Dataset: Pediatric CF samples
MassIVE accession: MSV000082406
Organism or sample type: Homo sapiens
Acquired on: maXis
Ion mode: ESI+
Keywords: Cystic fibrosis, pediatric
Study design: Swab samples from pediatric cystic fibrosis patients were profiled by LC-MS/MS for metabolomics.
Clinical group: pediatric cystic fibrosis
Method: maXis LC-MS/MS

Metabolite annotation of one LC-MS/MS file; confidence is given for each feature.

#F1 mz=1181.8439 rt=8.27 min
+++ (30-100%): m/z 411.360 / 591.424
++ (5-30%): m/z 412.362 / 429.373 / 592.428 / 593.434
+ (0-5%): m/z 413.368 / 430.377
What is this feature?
The ion is C70H117O14+. Likely class: Steroids and steroid derivatives.
Ranked candidates for C35H58O7 [2M+H]+: CCC(CCC(C)C1CCC2C3C(=O)C=C4CC(OC5OC(CO)C(O)C(O)C5O)CCC4(C)C3CCC12C)C(C)C (0.30); not listed (0.70)

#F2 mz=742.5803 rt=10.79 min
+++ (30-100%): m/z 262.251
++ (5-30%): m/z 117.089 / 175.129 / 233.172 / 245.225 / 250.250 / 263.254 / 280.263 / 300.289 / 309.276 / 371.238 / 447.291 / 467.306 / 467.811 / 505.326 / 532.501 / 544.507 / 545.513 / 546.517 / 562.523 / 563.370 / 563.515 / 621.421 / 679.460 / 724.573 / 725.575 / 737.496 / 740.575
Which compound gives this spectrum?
Fragments: 724.573 C42H78NO8+, 563.515 C40H67O+, 545.513 C33H69O5+, 544.507 C36H66NO2+, 280.263 C18H34NO+, 262.251 C18H32N+. Ion C42H80NO9+, likely [M+H]+ of C42H79NO9; structure open. Likely class: Sphingolipids.

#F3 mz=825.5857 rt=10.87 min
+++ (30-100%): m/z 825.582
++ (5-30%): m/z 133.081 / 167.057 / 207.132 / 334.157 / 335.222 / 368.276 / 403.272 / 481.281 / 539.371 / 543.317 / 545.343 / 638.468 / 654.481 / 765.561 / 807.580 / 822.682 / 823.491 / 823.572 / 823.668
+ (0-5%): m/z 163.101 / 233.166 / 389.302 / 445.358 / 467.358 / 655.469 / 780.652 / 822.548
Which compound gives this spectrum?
No annotation.

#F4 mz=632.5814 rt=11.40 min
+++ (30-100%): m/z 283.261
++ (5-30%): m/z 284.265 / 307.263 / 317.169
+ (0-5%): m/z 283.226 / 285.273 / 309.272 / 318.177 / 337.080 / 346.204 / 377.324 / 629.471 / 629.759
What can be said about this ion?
Ion C37H78NO6+, likely [M+NH4]+ of C37H74O6; structure open. Likely class: Fatty Acyls.
Ranked candidates for C37H74O6 [M+NH4]+: CCCCCCCCCCCCCCCC(=O)OCCOCCOCCOCCOCCCCCCCCCCCCC (0.50); not listed (0.50)

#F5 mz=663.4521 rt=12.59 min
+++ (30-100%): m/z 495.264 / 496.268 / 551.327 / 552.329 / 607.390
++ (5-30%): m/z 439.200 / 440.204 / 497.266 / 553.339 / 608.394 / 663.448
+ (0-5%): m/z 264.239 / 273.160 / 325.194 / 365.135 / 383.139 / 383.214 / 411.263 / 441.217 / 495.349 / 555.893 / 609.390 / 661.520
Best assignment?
Fragments: 607.390 C38H56O4P+, 551.327 C34H48O4P+, 495.264 C30H40O4P+. Neutral formula C42H63O4P ([M+H]+); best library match Tris(2,4-di-tert-butylphenyl)phosphate, SMILES CC(C)(C)c1ccc(OP(=O)(Oc2ccc(C(C)(C)C)cc2C(C)(C)C)Oc2ccc(C(C)(C)C)cc2C(C)(C)C)c(C(C)(C)C)c1. Compound class: Organic phosphoric acids and derivatives.

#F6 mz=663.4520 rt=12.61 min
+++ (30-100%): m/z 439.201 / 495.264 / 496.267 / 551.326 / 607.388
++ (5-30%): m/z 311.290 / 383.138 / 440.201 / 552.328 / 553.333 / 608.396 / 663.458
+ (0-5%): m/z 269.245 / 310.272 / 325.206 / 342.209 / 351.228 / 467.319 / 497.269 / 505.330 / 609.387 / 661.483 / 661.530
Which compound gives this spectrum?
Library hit: Tris(2,4-di-tert-butylphenyl)phosphate; C42H63O4P; [M+H]+; CC(C)(C)c1ccc(OP(=O)(Oc2ccc(C(C)(C)C)cc2C(C)(C)C)Oc2ccc(C(C)(C)C)cc2C(C)(C)C)c(C(C)(C)C)c1. Belongs to Organic acids and derivatives / Organic phosphoric acids and derivatives.
